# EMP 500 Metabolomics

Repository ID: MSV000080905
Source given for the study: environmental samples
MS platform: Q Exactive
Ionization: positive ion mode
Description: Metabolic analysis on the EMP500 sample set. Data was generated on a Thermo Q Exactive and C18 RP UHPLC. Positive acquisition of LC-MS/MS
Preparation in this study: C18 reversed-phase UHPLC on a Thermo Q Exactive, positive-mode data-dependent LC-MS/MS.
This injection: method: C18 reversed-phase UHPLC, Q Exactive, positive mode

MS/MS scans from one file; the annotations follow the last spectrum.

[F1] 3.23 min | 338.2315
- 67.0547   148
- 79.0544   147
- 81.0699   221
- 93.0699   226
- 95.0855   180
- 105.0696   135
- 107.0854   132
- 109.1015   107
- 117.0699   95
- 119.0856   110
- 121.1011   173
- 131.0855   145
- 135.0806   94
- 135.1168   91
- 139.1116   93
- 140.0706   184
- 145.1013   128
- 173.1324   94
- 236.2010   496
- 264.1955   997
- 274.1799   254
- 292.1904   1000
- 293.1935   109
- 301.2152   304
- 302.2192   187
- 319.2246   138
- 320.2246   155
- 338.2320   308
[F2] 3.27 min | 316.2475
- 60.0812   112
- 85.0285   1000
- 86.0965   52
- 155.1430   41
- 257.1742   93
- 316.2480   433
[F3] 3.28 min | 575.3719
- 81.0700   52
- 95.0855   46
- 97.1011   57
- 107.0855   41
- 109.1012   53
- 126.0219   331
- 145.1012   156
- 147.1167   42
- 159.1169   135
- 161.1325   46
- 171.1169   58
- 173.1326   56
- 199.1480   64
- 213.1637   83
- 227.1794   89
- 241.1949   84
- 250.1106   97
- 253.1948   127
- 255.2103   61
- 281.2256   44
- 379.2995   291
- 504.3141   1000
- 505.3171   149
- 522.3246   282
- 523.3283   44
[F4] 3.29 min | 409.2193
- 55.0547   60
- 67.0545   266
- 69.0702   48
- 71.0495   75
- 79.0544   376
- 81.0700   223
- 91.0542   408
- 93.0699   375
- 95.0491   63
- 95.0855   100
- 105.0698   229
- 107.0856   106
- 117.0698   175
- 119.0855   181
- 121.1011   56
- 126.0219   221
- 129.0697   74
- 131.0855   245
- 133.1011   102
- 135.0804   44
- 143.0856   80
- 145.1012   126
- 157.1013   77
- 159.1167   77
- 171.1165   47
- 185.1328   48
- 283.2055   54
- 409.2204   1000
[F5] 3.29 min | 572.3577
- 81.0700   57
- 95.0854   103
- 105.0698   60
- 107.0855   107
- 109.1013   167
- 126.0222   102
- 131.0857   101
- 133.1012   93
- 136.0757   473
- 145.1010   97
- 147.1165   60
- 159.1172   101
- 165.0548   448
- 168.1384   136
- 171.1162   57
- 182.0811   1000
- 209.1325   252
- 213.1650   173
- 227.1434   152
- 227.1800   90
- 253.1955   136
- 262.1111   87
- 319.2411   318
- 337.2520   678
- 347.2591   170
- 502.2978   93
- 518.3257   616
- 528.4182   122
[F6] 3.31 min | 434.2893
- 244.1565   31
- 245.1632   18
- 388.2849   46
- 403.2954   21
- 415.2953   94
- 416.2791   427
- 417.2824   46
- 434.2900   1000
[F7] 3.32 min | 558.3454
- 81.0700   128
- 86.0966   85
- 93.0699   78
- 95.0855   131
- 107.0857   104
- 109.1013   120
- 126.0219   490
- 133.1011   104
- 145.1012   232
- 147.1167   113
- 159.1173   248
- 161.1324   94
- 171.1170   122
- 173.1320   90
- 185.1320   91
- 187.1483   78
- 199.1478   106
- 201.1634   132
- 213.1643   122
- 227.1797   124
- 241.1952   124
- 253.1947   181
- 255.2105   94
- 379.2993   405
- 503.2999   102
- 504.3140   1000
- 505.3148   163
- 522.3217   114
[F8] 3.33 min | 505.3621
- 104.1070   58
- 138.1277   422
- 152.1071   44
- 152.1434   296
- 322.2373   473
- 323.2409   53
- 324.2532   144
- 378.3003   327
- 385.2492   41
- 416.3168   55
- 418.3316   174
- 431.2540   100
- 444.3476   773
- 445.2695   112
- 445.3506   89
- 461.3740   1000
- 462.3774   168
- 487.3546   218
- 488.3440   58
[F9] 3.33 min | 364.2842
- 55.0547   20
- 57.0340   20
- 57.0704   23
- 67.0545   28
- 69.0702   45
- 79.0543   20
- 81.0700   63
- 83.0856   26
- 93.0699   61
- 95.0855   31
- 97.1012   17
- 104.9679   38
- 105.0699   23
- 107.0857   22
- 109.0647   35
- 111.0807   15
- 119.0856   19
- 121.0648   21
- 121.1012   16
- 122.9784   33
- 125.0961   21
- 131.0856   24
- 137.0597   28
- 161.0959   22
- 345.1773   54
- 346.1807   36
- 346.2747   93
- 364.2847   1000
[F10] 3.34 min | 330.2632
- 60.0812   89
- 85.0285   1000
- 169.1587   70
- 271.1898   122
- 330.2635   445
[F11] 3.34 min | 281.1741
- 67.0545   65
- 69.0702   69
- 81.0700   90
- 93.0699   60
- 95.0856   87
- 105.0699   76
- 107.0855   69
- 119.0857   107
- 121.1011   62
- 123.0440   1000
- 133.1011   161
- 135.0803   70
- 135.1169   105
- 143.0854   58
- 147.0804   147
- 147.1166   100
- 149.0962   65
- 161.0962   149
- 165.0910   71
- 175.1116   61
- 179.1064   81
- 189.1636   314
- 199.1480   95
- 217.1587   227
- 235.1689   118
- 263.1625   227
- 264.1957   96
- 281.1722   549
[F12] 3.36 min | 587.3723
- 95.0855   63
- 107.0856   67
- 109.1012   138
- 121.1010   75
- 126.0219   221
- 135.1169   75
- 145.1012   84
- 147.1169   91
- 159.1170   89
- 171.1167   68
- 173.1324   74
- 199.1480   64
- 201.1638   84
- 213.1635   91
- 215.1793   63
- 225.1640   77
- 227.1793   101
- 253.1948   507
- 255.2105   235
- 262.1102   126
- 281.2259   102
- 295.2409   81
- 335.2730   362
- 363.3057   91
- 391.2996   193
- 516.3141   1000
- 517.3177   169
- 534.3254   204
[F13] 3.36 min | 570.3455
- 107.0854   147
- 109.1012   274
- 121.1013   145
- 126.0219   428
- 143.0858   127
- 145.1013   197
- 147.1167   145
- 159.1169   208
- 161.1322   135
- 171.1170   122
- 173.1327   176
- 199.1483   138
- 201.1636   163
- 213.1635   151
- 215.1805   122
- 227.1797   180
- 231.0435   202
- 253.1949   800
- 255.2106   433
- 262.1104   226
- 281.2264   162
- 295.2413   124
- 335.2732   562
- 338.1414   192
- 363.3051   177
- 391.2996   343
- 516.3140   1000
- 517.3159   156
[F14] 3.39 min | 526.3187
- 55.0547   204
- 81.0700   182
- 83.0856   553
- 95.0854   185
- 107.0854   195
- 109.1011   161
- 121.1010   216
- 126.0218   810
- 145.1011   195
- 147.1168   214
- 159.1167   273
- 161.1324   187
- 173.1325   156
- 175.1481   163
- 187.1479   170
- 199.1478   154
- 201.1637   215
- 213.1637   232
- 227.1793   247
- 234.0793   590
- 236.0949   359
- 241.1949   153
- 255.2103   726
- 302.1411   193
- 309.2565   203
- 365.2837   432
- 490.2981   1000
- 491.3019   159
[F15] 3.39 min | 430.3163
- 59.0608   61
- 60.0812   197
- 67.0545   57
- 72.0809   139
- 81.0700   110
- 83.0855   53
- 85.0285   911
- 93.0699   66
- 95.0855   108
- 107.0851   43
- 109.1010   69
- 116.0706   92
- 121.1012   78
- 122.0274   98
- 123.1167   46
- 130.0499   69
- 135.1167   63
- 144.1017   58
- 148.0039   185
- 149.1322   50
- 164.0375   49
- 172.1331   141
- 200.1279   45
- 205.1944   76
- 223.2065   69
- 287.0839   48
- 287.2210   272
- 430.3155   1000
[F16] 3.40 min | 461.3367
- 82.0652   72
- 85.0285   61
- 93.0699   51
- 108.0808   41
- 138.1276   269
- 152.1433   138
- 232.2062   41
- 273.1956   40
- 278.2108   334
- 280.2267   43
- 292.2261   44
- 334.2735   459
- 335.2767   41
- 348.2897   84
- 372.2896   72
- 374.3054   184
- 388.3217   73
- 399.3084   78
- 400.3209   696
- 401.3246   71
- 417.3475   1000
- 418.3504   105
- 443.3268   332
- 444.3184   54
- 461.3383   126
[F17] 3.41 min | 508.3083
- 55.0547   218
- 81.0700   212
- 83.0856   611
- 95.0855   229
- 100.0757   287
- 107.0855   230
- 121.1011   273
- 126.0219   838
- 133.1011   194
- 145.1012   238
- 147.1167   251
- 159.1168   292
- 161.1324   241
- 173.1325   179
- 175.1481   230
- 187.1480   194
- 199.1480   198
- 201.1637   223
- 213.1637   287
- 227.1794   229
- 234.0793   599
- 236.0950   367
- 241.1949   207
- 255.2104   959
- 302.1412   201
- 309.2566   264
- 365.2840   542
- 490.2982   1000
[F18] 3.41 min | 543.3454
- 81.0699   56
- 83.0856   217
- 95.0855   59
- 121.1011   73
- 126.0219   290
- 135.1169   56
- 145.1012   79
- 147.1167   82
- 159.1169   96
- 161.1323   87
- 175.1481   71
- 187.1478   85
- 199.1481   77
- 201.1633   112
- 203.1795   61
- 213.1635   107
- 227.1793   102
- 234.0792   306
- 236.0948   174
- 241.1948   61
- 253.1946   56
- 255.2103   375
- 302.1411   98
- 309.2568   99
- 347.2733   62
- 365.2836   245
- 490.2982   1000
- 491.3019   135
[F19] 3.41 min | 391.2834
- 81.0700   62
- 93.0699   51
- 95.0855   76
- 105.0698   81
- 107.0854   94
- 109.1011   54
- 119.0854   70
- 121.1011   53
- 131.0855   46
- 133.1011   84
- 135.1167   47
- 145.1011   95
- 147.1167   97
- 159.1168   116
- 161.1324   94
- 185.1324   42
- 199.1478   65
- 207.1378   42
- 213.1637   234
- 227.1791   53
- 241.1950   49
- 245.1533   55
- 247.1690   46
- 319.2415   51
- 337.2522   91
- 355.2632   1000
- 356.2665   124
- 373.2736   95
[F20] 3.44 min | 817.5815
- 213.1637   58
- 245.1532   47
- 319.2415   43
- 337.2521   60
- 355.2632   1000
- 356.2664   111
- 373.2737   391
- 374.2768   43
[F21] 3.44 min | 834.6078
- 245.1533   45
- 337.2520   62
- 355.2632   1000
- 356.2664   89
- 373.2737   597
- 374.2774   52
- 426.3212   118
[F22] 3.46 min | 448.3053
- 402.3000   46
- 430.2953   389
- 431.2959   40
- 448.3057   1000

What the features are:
F1 (338.2315): Ion C19H32NO4+, likely [M+H]+ of C19H31NO4; structure open.
Annotated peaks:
338.2320 C19H32NO4+ precursor
292.1904 C17H26NO3+ (loss of C2H6O)
274.1799 C17H24NO2+ (loss of C2H8O2)
264.1955 C16H26NO2+ (loss of C3H6O2)
236.2010 C15H26NO+
173.1324 C13H17+
145.1013 C11H13+
140.0706 C7H10NO2+
139.1116 C9H15O+
135.1168 C10H15+
135.0806 C9H11O+
131.0855 C10H11+
121.1011 C9H13+
119.0856 C9H11+
117.0699 C9H9+
109.1015 C8H13+
107.0854 C8H11+
105.0696 C8H9+
95.0855 C7H11+
93.0699 C7H9+
81.0699 C6H9+
79.0544 C6H7+
67.0547 C5H7+
F2 (316.2475): [M+H]+ of CAR 10:0, C17H33NO4; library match, given at the level the spectrum supports. Branching and the place of the chain on the backbone are not determined. Class: acylcarnitine.
Annotated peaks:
316.2480 C17H34NO4+ precursor
257.1742 C14H25O4+ (loss of C3H9N)
155.1430 C10H19O+
85.0285 C4H5O2+
60.0812 C3H10N+
F3 (575.3719): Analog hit: trihydroxycholestanoic acid | CC(CCCC(C)C1CCC2C3C(O)CC4CC(O)CCC4(C)C3CC(O)C12C)C(=O)O | [M+NH4]+ | delta +107.0041 | +C2H5NO2S. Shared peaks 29, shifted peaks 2. Likely C29H51NO7S, observed as [M+NH4]+. Likely change: taurine added as an amide. Treat the relationship as a lead only.
Annotated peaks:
522.3246 C29H48NO5S+ (loss of 2 H2O + NH3)
504.3141 C29H46NO4S+ (loss of H9NO3)
255.2103 C19H27+
253.1948 C19H25+
241.1949 C18H25+
227.1794 C17H23+
213.1637 C16H21+
199.1480 C15H19+
173.1326 C13H17+
171.1169 C13H15+
161.1325 C12H17+
159.1169 C12H15+
147.1167 C11H15+
145.1012 C11H13+
109.1012 C8H13+
107.0855 C8H11+
97.1011 C7H13+
95.0855 C7H11+
81.0700 C6H9+
F4 (409.2193): Ion C22H33O7+, likely [M+H]+ of C22H32O7; structure open.
Annotated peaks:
409.2204 C22H33O7+ precursor
283.2055 C20H27O+
185.1328 C14H17+
171.1165 C13H15+
159.1167 C12H15+
157.1013 C12H13+
145.1012 C11H13+
143.0856 C11H11+
135.0804 C9H11O+
133.1011 C10H13+
131.0855 C10H11+
129.0697 C10H9+
121.1011 C9H13+
119.0855 C9H11+
117.0698 C9H9+
107.0856 C8H11+
105.0698 C8H9+
95.0855 C7H11+
95.0491 C6H7O+
93.0699 C7H9+
91.0542 C7H7+
81.0700 C6H9+
79.0544 C6H7+
71.0495 C4H7O+
69.0702 C5H9+
67.0545 C5H7+
55.0547 C4H7+
F5 (572.3577): Formula C33H49NO7, ion [M+H]+. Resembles Tyr-CA (C12C(O)CC3CC(O)CCC3(C)C1CC(O)C1(C)C(C(C)CCC(=O)NC(Cc3ccc(O)cc3)C(=O)O)CCC21) but not peak for peak; possibly an isomer. Could also be Tyr-aMCA (CC(CCC(=O)NC(Cc1ccc(O)cc1)C(=O)O)C1CCC2C3C(O)C(O)C4CC(O)CCC4(C)C3CCC12C).
Annotated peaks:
518.3257 C33H44NO4+ (loss of 3 H2O)
337.2520 C24H33O+
319.2411 C24H31+
227.1800 C17H23+
227.1434 C16H19O+
209.1325 C16H17+
182.0811 C9H12NO3+
171.1162 C13H15+
165.0548 C9H9O3+
159.1172 C12H15+
147.1165 C11H15+
145.1010 C11H13+
136.0757 C8H10NO+
133.1012 C10H13+
131.0857 C10H11+
107.0855 C8H11+
105.0698 C8H9+
95.0854 C7H11+
81.0700 C6H9+
F6 (434.2893): The ion is C25H40NO5+. (p = 0.97).
Annotated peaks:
434.2900 C25H40NO5+ precursor
416.2791 C25H38NO4+ (loss of H2O)
388.2849 C24H38NO3+ (loss of CH2O2)
F7 (558.3454): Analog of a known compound (CC(CCCNCCS(=O)(=O)O)C1CCC2C3C(O)CC4CC(O)CCC4(C)C3CC(O)C12C); mass difference +56.0262, +C3H4O. (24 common, 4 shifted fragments) So [M+H]+ of C29H51NO7S. Treat the relationship as a lead only.
Annotated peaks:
504.3140 C29H46NO4S+ (loss of 3 H2O)
379.2993 C27H39O+
253.1947 C19H25+
227.1797 C17H23+
213.1643 C16H21+
199.1478 C15H19+
187.1483 C14H19+
185.1320 C14H17+
173.1320 C13H17+
171.1170 C13H15+
161.1324 C12H17+
159.1173 C12H15+
147.1167 C11H15+
145.1012 C11H13+
133.1011 C10H13+
126.0219 C2H8NO3S+
109.1013 C8H13+
107.0857 C8H11+
95.0855 C7H11+
81.0700 C6H9+
F8 (505.3621): Best ion formula, uncertain: C29H49N2O5+. (p = 0.80).
Annotated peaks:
487.3546 C29H47N2O4+ (loss of H2O)
461.3740 C28H49N2O3+ (loss of CO2)
444.3476 C28H46NO3+ (loss of CH3NO2)
418.3316 C26H44NO3+ (loss of C3H5NO2)
416.3168 C26H42NO3+ (loss of C3H7NO2)
378.3003 C23H40NO3+
324.2532 C19H34NO3+
322.2373 C19H32NO3+
152.1434 C10H18N+
152.1071 C9H14NO+
138.1277 C9H16N+
104.1070 C5H14NO+
F9 (364.2842): The ion is C22H38NO3+. (p = 0.99).
Annotated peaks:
364.2847 C22H38NO3+ precursor
346.2747 C22H36NO2+ (loss of H2O)
161.0959 C11H13O+
137.0597 C8H9O2+
131.0856 C10H11+
125.0961 C8H13O+
121.1012 C9H13+
121.0648 C8H9O+
119.0856 C9H11+
111.0807 C7H11O+
109.0647 C7H9O+
107.0857 C8H11+
105.0699 C8H9+
97.1012 C7H13+
95.0855 C7H11+
93.0699 C7H9+
83.0856 C6H11+
81.0700 C6H9+
79.0543 C6H7+
69.0702 C5H9+
67.0545 C5H7+
57.0704 C4H9+
57.0340 C3H5O+
55.0547 C4H7+
F10 (330.2632): Level 3: CAR 11:0 | C18H35NO4 | [M+H]+. Branching and the place of the chain on the backbone are not determined.
Annotated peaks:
330.2635 C18H36NO4+ precursor
271.1898 C15H27O4+ (loss of C3H9N)
169.1587 C11H21O+
85.0285 C4H5O2+
60.0812 C3H10N+
F11 (281.1741): Not annotated.
F12 (587.3723): Ion C30H55N2O7S+, likely [M+NH4]+ of C30H51NO7S; structure open.
Annotated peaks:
534.3254 C30H48NO5S+ (loss of 2 H2O + NH3)
516.3141 C30H46NO4S+ (loss of H9NO3)
335.2730 C17H39N2O2S+
295.2409 C22H31+
281.2259 C21H29+
262.1102 C11H20NO4S+
255.2105 C19H27+
253.1948 C19H25+
227.1793 C17H23+
225.1640 C17H21+
215.1793 C16H23+
213.1635 C16H21+
201.1638 C15H21+
199.1480 C15H19+
173.1324 C13H17+
171.1167 C13H15+
159.1170 C12H15+
147.1169 C11H15+
145.1012 C11H13+
135.1169 C10H15+
126.0219 C2H8NO3S+
121.1010 C9H13+
109.1012 C8H13+
107.0856 C8H11+
95.0855 C7H11+
Possible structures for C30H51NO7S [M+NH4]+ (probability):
CC(C=CC(C)C1CCC2C3C(O)CC4CC(O)CCC4(C)C3CC(O)C12C)C(C)C(=O)NCCS(=O)(=O)O (in silico) 0.11
other 0.89
F13 (570.3455): Ion C30H52NO7S+, likely [M+H]+ of C30H51NO7S; structure open. Class: Steroids and steroid derivatives.
Annotated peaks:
516.3140 C30H46NO4S+ (loss of 3 H2O)
391.2996 C28H39O+
363.3051 C27H39+
338.1414 C17H24NO4S+
295.2413 C22H31+
281.2264 C21H29+
262.1104 C11H20NO4S+
255.2106 C19H27+
253.1949 C19H25+
227.1797 C17H23+
213.1635 C16H21+
201.1636 C15H21+
199.1483 C15H19+
173.1327 C13H17+
171.1170 C13H15+
161.1322 C12H17+
159.1169 C12H15+
147.1167 C11H15+
145.1013 C11H13+
143.0858 C11H11+
126.0219 C2H8NO3S+
121.1013 C9H13+
109.1012 C8H13+
107.0854 C8H11+
F14 (526.3187): The ion is C28H48NO6S+. Class: Steroids and steroid derivatives. (p = 0.99).
Annotated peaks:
490.2981 C28H44NO4S+ (loss of 2 H2O)
365.2837 C26H37O+
309.2565 C23H33+
302.1411 C14H24NO4S+
255.2103 C19H27+
241.1949 C18H25+
236.0949 C9H18NO4S+
234.0793 C9H16NO4S+
227.1793 C17H23+
213.1637 C16H21+
201.1637 C15H21+
199.1478 C15H19+
187.1479 C14H19+
175.1481 C13H19+
173.1325 C13H17+
161.1324 C12H17+
159.1167 C12H15+
147.1168 C11H15+
145.1011 C11H13+
126.0218 C2H8NO3S+
121.1010 C9H13+
109.1011 C8H13+
107.0854 C8H11+
95.0854 C7H11+
83.0856 C6H11+
81.0700 C6H9+
55.0547 C4H7+
F15 (430.3163): Level 3: CAR 16:1;O2 | C23H43NO6 | [M+H]+.
Annotated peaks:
430.3155 C23H44NO6+ precursor
287.2210 C16H31O4+
223.2065 C15H27O+
205.1944 C15H25+
200.1279 C10H18NO3+
172.1331 C9H18NO2+
149.1322 C11H17+
144.1017 C7H14NO2+
135.1167 C10H15+
130.0499 C5H8NO3+
123.1167 C9H15+
121.1012 C9H13+
116.0706 C5H10NO2+
109.1010 C8H13+
107.0851 C8H11+
95.0855 C7H11+
93.0699 C7H9+
85.0285 C4H5O2+
83.0855 C6H11+
81.0700 C6H9+
72.0809 C4H10N+
67.0545 C5H7+
60.0812 C3H10N+
F16 (461.3367): Ion C27H45N2O4+, likely [M+H]+ of C27H44N2O4; structure open. (p = 0.82).
Annotated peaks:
461.3383 C27H45N2O4+ precursor
443.3268 C27H43N2O3+ (loss of H2O)
417.3475 C26H45N2O2+ (loss of CO2)
400.3209 C26H42NO2+ (loss of CH3NO2)
388.3217 C25H42NO2+ (loss of C2H3NO2)
374.3054 C24H40NO2+ (loss of C3H5NO2)
372.2896 C24H38NO2+ (loss of C3H7NO2)
348.2897 C22H38NO2+
334.2735 C21H36NO2+
292.2261 C18H30NO2+
280.2267 C17H30NO2+
278.2108 C17H28NO2+
273.1956 C17H25N2O+
232.2062 C16H26N+
152.1433 C10H18N+
138.1276 C9H16N+
108.0808 C7H10N+
93.0699 C7H9+
85.0285 C4H5O2+
82.0652 C5H8N+
F17 (508.3083): Best ion formula, uncertain: C28H46NO5S+. Class: Steroids and steroid derivatives.
Annotated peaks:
490.2982 C28H44NO4S+ (loss of H2O)
365.2840 C26H37O+
309.2566 C23H33+
302.1412 C14H24NO4S+
255.2104 C19H27+
241.1949 C18H25+
236.0950 C9H18NO4S+
234.0793 C9H16NO4S+
227.1794 C17H23+
213.1637 C16H21+
201.1637 C15H21+
199.1480 C15H19+
187.1480 C14H19+
175.1481 C13H19+
173.1325 C13H17+
161.1324 C12H17+
159.1168 C12H15+
147.1167 C11H15+
145.1012 C11H13+
133.1011 C10H13+
126.0219 C2H8NO3S+
121.1011 C9H13+
107.0855 C8H11+
100.0757 C5H10NO+
95.0855 C7H11+
83.0856 C6H11+
81.0700 C6H9+
55.0547 C4H7+
F18 (543.3454): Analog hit: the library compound | CSCCC(NC(CO)C1(O)CCC2C3CCC4CC(O)CCC4(C)C3C(O)CC21C)C(=O)O | [M+NH4]+ | delta +26.0157 | +C2H2. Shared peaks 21, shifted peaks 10. Formula C28H47NO6S, [M+NH4]+. The formula is firmer than the structure.
Annotated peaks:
490.2982 C28H44NO4S+ (loss of 2 H2O + NH3)
302.1411 C14H24NO4S+
255.2103 C19H27+
241.1948 C18H25+
234.0792 C9H16NO4S+
227.1793 C17H23+
213.1635 C16H21+
201.1633 C15H21+
187.1478 C14H19+
175.1481 C13H19+
161.1323 C12H17+
159.1169 C12H15+
147.1167 C11H15+
145.1012 C11H13+
135.1169 C10H15+
126.0219 C2H8NO3S+
121.1011 C9H13+
95.0855 C7H11+
81.0699 C6H9+
F19 (391.2834): Putatively cholic acid (C24H40O5, [M+H-H2O]+): CC(CCC(=O)O)C1CCC2C3C(O)CC4CC(O)CCC4(C)C3CC(O)C12C The spectrum does not separate it from 1,3,12-Trihydroxycholan-24-oic acid (CC(CCC(=O)O)C1CCC2C3CCC4CC(O)CC(O)C4(C)C3CC(O)C12C). Class: Lipids and lipid-like molecules > Steroids and steroid derivatives.
Annotated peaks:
355.2632 C24H35O2+ (loss of 2 H2O)
337.2522 C24H33O+ (loss of 3 H2O)
319.2415 C24H31+ (loss of H8O4)
247.1690 C16H23O2+
245.1533 C16H21O2+
241.1950 C18H25+
227.1791 C17H23+
213.1637 C16H21+
207.1378 C13H19O2+
199.1478 C15H19+
185.1324 C14H17+
161.1324 C12H17+
159.1168 C12H15+
147.1167 C11H15+
145.1011 C11H13+
135.1167 C10H15+
133.1011 C10H13+
131.0855 C10H11+
121.1011 C9H13+
119.0854 C9H11+
109.1011 C8H13+
107.0854 C8H11+
105.0698 C8H9+
95.0855 C7H11+
F20 (817.5815): The ion is C48H81O10+. Class: Steroids and steroid derivatives.
Annotated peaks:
373.2737 C24H37O3+
355.2632 C24H35O2+
337.2521 C24H33O+
319.2415 C24H31+
245.1532 C16H21O2+
213.1637 C16H21+
Possible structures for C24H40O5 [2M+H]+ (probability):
Muricholic acid, CC(CCC(=O)O)C1CCC2C3C(O)C(O)C4CC(O)CCC4(C)C3CCC12C 0.30
other 0.70
F21 (834.6078): The ion is C48H84NO10+. (p = 0.95).
Annotated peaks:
426.3212 C24H44NO5+
373.2737 C24H37O3+
355.2632 C24H35O2+
337.2520 C24H33O+
245.1533 C16H21O2+
F22 (448.3053): The ion is C26H42NO5+. (p = 0.98).
Annotated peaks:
448.3057 C26H42NO5+ precursor
430.2953 C26H40NO4+ (loss of H2O)
402.3000 C25H40NO3+ (loss of CH2O2)
